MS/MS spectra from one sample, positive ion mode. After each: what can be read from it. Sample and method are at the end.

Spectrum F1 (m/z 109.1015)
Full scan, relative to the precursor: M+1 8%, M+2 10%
SMALL [≤ 25 %] | 56.032
LARGE [> 25 %] | 67.055 [C5H7+], 81.071 [C6H9+], 109.101 [precursor]
Ion formula C8H13+; adduct and structure open. Observed at 1541 s. CE 35.

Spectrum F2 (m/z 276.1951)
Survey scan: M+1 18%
SMALL [≤ 25 %] | 54.050, 57.071 [C4H9+], 153.883, 161.096 [C11H13O+], 163.112, 177.127 [C12H17O+], 217.159, 233.190 [C16H25O+], 234.160, 276.196 [precursor]
LARGE [> 25 %] | 234.185 [C15H24NO+]
Ion formula C17H26NO2+; adduct and structure open. Observed at 1544 s. CE 35.

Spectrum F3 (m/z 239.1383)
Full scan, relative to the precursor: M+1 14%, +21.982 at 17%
SMALL [≤ 25 %] | 56.050 [C3H6N+], 65.083, 143.823, 149.097, 165.138 [C10H17N2+], 166.123 [C10H16NO+], 176.107 [C11H14NO+], 194.119 [C11H16NO2+], 212.128 [C11H18NO3+], 221.129
LARGE [> 25 %] | 193.133 [C11H17N2O+], 239.138 [precursor]
Ion formula C12H19N2O3+; adduct and structure open. Class: Carboxylic acids and derivatives. Observed at 1548 s. CE 35.
Candidates for C12H18N2O3 [M+H]+, with the chance of each: O=C(O)C1C2CNCC(C2)C2CCCC(=O)N21 4% | 2-amino-6-(2-formyl-5-methylpyrrol-1-yl)hexanoic acid, Cc1ccc(C=O)n1CCCCC(N)C(=O)O (in silico) 4% | O=C(O)C1CC2(CN1)CC1(CCCC1)NC2=O 3% | something else 89%

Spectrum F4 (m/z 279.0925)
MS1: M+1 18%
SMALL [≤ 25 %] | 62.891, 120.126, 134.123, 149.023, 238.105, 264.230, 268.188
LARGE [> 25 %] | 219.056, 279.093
No confident match or formula. Observed at 1548 s. CE 35.

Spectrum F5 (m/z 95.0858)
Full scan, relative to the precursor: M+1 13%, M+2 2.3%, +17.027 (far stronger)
SMALL [≤ 25 %] | 54.035, 55.055 [C4H7+], 65.039, 68.050, 91.055, 93.070
LARGE [> 25 %] | 67.055 [C5H7+], 95.086 [precursor]
Ion formula C7H11+; adduct and structure open. Observed at 1551 s. CE 35.

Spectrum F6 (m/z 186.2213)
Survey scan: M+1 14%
LARGE [> 25 %] | 57.071 [C4H9+], 71.086 [C5H11+], 85.101 [C6H13+], 116.123, 186.222 [precursor]
Ion formula C12H28N+; adduct and structure open. Class: Organonitrogen compounds. Observed at 1551 s. CE 35.

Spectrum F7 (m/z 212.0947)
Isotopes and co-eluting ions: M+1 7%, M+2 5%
SMALL [≤ 25 %] | 58.066 [C3H8N+], 59.050 [C3H7O+], 72.081 [C4H10N+], 88.076 [C4H10NO+], 90.092 [C4H12NO+], 123.011 [C3H7O3S+], 141.021 [C3H9O4S+], 164.037 [C5H10NO3S+], 168.069 [C5H14NO3S+]
LARGE [> 25 %] | 212.095 [precursor]
Ion formula C7H18NO4S+; adduct and structure open. Class: Organic sulfonic acids and derivatives. Observed at 1554 s. CE 35.

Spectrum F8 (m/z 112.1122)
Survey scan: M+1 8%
SMALL [≤ 25 %] | 67.055 [C5H7+], 93.070, 95.061
LARGE [> 25 %] | 95.086 [C7H11+], 112.112 [precursor]
Ion formula C7H14N+; adduct and structure open. Observed at 1557 s. CE 35.

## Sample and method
Source: Mus musculus
Instrument: Thermo Q Exactive Orbitrap
Preparation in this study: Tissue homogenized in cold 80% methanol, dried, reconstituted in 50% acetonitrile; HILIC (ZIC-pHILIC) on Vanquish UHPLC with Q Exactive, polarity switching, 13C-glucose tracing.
This injection: genotype: wild type; material: placenta; method: HILIC, polarity switching, 13C-glucose tracing; chromatography: HILIC; SeQuant ZIC-HILIC (150 x 2.1mm,5um)
Data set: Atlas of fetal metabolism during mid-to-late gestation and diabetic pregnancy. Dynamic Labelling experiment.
